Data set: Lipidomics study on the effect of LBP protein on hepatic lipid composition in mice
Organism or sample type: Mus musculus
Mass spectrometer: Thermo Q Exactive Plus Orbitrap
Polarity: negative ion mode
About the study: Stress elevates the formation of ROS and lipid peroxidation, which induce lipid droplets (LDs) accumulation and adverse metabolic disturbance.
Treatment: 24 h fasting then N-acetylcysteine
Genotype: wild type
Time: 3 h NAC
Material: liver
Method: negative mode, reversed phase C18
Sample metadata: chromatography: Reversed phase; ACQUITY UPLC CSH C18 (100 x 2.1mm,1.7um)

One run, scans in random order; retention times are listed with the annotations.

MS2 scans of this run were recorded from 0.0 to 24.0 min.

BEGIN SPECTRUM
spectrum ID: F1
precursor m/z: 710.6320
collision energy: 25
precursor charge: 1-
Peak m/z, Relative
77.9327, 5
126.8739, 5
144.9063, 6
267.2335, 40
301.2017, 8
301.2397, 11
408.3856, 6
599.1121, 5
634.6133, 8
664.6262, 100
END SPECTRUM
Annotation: Composition C43H84NO6-; not identified further. Retention 14.0 min.
Assigned peaks: 267.2335 = C17H31O2-; 301.2017 = C16H29O5-; 634.6133 = C41H80NO3- (loss of C2H4O3); 664.6262 = C42H82NO4- (loss of CH2O2)

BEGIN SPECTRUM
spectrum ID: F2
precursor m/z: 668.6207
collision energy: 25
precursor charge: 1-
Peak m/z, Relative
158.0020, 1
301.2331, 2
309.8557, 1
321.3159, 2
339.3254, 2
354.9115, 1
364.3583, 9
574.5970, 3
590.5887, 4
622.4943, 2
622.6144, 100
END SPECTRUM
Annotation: Composition C41H82NO5-; not identified further. Retention 13.7 min.
Assigned peaks: 364.3583 = C24H46NO-; 622.6144 = C40H80NO3- (loss of CH2O2)

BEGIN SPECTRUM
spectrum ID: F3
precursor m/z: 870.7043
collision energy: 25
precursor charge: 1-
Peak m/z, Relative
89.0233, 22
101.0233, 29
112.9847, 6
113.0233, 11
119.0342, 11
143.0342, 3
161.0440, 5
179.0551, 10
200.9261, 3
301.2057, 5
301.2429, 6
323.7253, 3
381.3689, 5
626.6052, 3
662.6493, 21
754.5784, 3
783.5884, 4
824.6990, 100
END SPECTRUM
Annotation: Composition C50H96NO10-; not identified further. Retention 13.8 min.
Assigned peaks: 119.0342 = C4H7O4-; 179.0551 = C6H11O6-; 824.6990 = C49H94NO8- (loss of CH2O2)

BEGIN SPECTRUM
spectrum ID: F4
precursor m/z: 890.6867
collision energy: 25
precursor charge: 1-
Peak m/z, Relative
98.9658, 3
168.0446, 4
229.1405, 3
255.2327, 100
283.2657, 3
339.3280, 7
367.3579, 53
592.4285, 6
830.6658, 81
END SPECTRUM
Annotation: Head-group and chain ions give phosphatidylcholine: PC 16:0_24:0, C48H96NO8P, [M+HCOO]-. Retention 13.9 min.
Assigned peaks: 255.2327 = C16H31O2-; 367.3579 = C24H47O2-; 830.6658 = C47H93NO8P- (loss of C2H4O2)

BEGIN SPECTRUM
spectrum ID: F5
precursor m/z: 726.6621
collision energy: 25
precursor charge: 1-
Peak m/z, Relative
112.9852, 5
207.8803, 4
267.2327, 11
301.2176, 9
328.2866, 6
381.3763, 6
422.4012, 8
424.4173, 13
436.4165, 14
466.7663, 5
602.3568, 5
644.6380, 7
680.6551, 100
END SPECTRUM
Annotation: Composition C44H88NO6-; not identified further. Retention 14.3 min.
Assigned peaks: 267.2327 = C17H31O2-; 301.2176 = C20H29O2-; 422.4012 = C27H52NO2-; 436.4165 = C28H54NO2-; 680.6551 = C43H86NO4- (loss of CH2O2)

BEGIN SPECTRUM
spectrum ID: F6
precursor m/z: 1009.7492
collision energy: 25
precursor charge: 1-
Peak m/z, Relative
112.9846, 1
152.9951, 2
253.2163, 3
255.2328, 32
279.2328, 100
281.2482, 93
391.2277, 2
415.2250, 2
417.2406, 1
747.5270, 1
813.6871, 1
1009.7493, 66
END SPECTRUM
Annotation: C58H106O11P-; most likely C58H107O11P as [M-H]-. No structure assigned. Retention 13.7 min.
Assigned peaks: 255.2328 = C16H31O2-; 279.2328 = C18H31O2-; 281.2482 = C18H33O2-; 1009.7493 = precursor
Structure candidates for C58H107O11P [M-H]-, most likely first: 30% CCCCCC=CCC=CCCCCCCCC(=O)OC(COC(=O)CCCCCCCC=CCCCCCCCC)COP(=O)(O)OCC(CO)OC(=O)CCCCCCCCCCCCCCC; 7% CCCCCC=CCC=CCCCCCCCC(=O)OC(CO)COP(=O)(O)OCC(COC(=O)CCCCCCCCCCCCCCC)OC(=O)CCCCCCCC=CCCCCCCCC (in silico); 63% something else

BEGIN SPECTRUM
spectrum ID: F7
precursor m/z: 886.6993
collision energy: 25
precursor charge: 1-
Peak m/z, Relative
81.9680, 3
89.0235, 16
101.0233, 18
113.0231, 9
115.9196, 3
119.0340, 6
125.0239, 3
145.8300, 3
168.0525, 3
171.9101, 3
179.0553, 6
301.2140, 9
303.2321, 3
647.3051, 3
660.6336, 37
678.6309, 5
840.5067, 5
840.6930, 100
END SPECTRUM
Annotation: Composition C50H96NO11-; not identified further. Retention 13.7 min.
Assigned peaks: 89.0235 = C3H5O3-; 101.0233 = C4H5O3-; 119.0340 = C4H7O4-; 179.0553 = C6H11O6-; 840.6930 = C49H94NO9- (loss of CH2O2)

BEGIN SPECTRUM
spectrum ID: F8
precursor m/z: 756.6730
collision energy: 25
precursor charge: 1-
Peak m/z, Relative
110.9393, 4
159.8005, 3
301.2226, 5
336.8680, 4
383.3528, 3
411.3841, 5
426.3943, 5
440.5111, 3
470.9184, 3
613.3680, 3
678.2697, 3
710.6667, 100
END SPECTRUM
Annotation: Composition C45H90NO7-; not identified further. Retention 14.4 min.
Assigned peaks: 411.3841 = C26H51O3-; 426.3943 = C26H52NO3-; 710.6667 = C44H88NO5- (loss of CH2O2)

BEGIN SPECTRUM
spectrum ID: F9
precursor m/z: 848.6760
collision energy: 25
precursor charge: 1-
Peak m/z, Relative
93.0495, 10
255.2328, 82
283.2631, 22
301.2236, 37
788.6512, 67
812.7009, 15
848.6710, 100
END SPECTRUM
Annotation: C47H95NO9P-; most likely C46H94NO7P as [M+HCOO]-. No structure assigned. Retention 13.7 min.
Assigned peaks: 255.2328 = C16H31O2-; 283.2631 = C18H35O2-; 788.6512 = C45H91NO7P- (loss of C2H4O2); 848.6710 = precursor

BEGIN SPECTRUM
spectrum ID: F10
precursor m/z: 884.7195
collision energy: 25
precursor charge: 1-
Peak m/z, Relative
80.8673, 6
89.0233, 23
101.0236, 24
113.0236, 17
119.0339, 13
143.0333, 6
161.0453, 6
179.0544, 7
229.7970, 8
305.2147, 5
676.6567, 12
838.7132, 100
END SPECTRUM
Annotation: Composition C51H98NO10-; not identified further. Retention 14.3 min.
Assigned peaks: 101.0236 = C4H5O3-; 113.0236 = C5H5O3-; 119.0339 = C4H7O4-; 161.0453 = C6H9O5-; 838.7132 = C50H96NO8- (loss of CH2O2)

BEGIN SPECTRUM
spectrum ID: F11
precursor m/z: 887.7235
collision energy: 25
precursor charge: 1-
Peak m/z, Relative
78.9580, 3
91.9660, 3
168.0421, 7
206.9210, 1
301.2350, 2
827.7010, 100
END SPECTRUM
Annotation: Level 3: SM 44:1;O2 | C49H99N2O6P | [M+HCOO]-. Retention 14.0 min.
Assigned peaks: 168.0421 = C4H11NO4P-; 827.7010 = C48H96N2O6P- (loss of C2H4O2)

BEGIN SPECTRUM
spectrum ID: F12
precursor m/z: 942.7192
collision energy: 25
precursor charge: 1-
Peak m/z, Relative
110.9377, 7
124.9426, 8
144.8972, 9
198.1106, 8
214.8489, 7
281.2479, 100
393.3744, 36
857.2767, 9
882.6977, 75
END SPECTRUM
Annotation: Fragments are those of a phosphatidylcholine. Mass fits PC 18:1_26:1, C52H100NO8P, as [M+HCOO]-. Retention 13.9 min.
Assigned peaks: 281.2479 = C18H33O2-; 393.3744 = C26H49O2-

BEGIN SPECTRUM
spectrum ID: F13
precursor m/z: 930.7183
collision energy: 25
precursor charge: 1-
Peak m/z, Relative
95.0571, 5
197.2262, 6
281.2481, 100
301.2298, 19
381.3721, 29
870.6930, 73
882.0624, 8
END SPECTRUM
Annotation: PC 18:1_25:0, C51H100NO8P, [M+HCOO]-; phosphatidylcholine by its class-specific fragments. Retention 14.5 min.
Assigned peaks: 281.2481 = C18H33O2-; 870.6930 = C50H97NO8P- (loss of C2H4O2)

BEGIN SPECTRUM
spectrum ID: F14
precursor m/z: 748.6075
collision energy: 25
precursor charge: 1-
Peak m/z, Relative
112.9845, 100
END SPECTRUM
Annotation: Composition C43H83NNaO7-; not identified further. This ion alone may not settle the call. Retention 13.9 min.
Assigned peaks: 112.9845 = C2H2NaO4-

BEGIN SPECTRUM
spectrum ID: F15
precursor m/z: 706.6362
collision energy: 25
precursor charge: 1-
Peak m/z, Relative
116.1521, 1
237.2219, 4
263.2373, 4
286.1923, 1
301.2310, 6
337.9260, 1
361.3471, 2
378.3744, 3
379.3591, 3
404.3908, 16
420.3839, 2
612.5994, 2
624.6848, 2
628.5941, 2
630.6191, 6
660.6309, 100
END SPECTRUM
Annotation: Composition C44H84NO5-; not identified further. Retention 13.7 min.
Assigned peaks: 263.2373 = C18H31O-; 630.6191 = C42H80NO2- (loss of C2H4O3); 660.6309 = C43H82NO3- (loss of CH2O2)

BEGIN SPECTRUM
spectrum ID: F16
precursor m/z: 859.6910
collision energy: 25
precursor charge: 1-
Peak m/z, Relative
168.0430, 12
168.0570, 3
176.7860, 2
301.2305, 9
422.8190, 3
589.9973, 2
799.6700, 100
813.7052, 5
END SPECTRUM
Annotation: [M+HCOO]- of SM 42:1;O2, C47H95N2O6P (rule-based lipid annotation). Retention 13.9 min.
Assigned peaks: 168.0430 = C4H11NO4P-; 799.6700 = C46H92N2O6P- (loss of C2H4O2)

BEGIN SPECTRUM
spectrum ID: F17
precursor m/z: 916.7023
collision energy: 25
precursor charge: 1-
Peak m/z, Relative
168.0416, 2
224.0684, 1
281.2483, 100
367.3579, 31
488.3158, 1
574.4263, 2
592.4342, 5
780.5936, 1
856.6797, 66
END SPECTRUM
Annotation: phosphatidylcholine; PC 18:1_24:0; C50H98NO8P; [M+HCOO]-. Retention 14.1 min.
Assigned peaks: 281.2483 = C18H33O2-; 367.3579 = C24H47O2-; 592.4342 = C31H63NO7P-; 856.6797 = C49H95NO8P- (loss of C2H4O2)

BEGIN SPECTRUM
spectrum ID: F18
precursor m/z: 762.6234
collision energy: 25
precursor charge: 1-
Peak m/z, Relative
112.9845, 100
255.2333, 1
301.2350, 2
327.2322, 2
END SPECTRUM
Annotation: Composition C44H85NNaO7-; not identified further. This ion alone may not settle the call. Retention 14.3 min.
Assigned peaks: 112.9845 = C2H2NaO4-

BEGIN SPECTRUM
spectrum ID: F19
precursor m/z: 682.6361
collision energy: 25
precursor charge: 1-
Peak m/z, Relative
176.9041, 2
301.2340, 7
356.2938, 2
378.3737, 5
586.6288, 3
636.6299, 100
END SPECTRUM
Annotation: Composition C42H84NO5-; not identified further. Likely class: Sphingolipids. Retention 14.2 min.
Assigned peaks: 378.3737 = C25H48NO-; 636.6299 = C41H82NO3- (loss of CH2O2)

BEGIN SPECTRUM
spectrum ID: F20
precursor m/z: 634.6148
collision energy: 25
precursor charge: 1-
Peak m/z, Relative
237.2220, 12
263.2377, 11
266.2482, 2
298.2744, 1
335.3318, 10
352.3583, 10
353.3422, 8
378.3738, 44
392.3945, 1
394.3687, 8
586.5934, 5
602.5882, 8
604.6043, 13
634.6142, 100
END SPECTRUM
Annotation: Composition C41H80NO3-; not identified further. Retention 13.8 min.
Assigned peaks: 237.2220 = C16H29O-; 263.2377 = C18H31O-; 266.2482 = C17H32NO-; 335.3318 = C23H43O-; 352.3583 = C23H46NO-; 353.3422 = C23H45O2-; 378.3738 = C25H48NO-; 394.3687 = C25H48NO2-; 586.5934 = C40H76NO- (loss of CH4O2); 602.5882 = C40H76NO2- (loss of CH4O); 604.6043 = C40H78NO2- (loss of CH2O); 634.6142 = precursor

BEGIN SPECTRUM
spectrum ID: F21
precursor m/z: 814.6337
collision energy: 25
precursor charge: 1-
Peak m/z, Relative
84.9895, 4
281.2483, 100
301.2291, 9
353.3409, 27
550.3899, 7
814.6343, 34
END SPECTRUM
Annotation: C46H89NO8P-; most likely C46H90NO8P as [M-H]-. No structure assigned. Retention 13.8 min.
Assigned peaks: 281.2483 = C18H33O2-; 814.6343 = precursor

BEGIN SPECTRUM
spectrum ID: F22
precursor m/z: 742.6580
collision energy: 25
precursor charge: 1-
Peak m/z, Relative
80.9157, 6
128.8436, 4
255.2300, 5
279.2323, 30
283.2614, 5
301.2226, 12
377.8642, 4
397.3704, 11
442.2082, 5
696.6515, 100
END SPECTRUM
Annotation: Composition C44H88NO7-; not identified further. Retention 14.0 min.
Assigned peaks: 279.2323 = C18H31O2-; 397.3704 = C28H47N-•; 696.6515 = C43H86NO5- (loss of CH2O2)

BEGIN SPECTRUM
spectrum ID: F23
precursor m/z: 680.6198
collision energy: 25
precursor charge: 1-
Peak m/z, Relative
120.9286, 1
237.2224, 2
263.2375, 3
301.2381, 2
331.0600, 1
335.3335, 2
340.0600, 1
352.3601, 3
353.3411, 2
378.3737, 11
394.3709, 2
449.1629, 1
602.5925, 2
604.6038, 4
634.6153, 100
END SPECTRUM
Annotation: Composition C42H82NO5-; not identified further. Retention 13.9 min.
Assigned peaks: 378.3737 = C25H48NO-; 604.6038 = C40H78NO2- (loss of C2H4O3); 634.6153 = C41H80NO3- (loss of CH2O2)

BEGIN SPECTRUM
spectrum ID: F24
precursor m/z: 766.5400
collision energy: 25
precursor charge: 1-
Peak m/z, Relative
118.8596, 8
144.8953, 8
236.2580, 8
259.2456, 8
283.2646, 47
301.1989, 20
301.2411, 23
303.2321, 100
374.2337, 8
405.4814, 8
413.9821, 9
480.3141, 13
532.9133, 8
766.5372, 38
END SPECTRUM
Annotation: C43H77NO8P-; most likely C43H78NO8P as [M-H]-. No structure assigned. Retention 14.6 min.
Assigned peaks: 283.2646 = C18H35O2-; 301.2411 = C20H31NO-•; 303.2321 = C20H31O2-; 374.2337 = C22H32NO4-; 766.5372 = precursor

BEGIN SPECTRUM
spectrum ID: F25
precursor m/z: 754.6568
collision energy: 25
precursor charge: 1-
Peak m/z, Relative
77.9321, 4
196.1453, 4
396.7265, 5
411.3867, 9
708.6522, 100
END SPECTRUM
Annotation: Composition C45H88NO7-; not identified further. Retention 14.0 min.
Assigned peaks: 708.6522 = C44H86NO5- (loss of CH2O2)

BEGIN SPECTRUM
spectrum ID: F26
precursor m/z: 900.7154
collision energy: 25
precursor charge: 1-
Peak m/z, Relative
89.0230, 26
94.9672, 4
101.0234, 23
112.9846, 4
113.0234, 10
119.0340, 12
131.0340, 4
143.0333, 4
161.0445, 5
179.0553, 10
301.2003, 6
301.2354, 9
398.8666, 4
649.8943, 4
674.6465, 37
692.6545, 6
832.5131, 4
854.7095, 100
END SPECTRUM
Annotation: Composition C51H98NO11-; not identified further. Retention 14.1 min.
Assigned peaks: 101.0234 = C4H5O3-; 113.0234 = C5H5O3-; 119.0340 = C4H7O4-; 131.0340 = C5H7O4-; 161.0445 = C6H9O5-; 179.0553 = C6H11O6-; 674.6465 = C44H84NO3-; 692.6545 = C44H86NO4-; 854.7095 = C50H96NO9- (loss of CH2O2)

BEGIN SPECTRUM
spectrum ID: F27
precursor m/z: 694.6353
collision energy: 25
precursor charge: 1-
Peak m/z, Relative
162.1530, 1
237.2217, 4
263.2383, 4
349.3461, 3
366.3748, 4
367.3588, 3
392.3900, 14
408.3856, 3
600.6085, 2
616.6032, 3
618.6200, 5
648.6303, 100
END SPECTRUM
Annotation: Composition C43H84NO5-; not identified further. Likely class: Sphingolipids. Retention 14.3 min.
Assigned peaks: 392.3900 = C26H50NO-; 618.6200 = C41H80NO2- (loss of C2H4O3); 648.6303 = C42H82NO3- (loss of CH2O2)
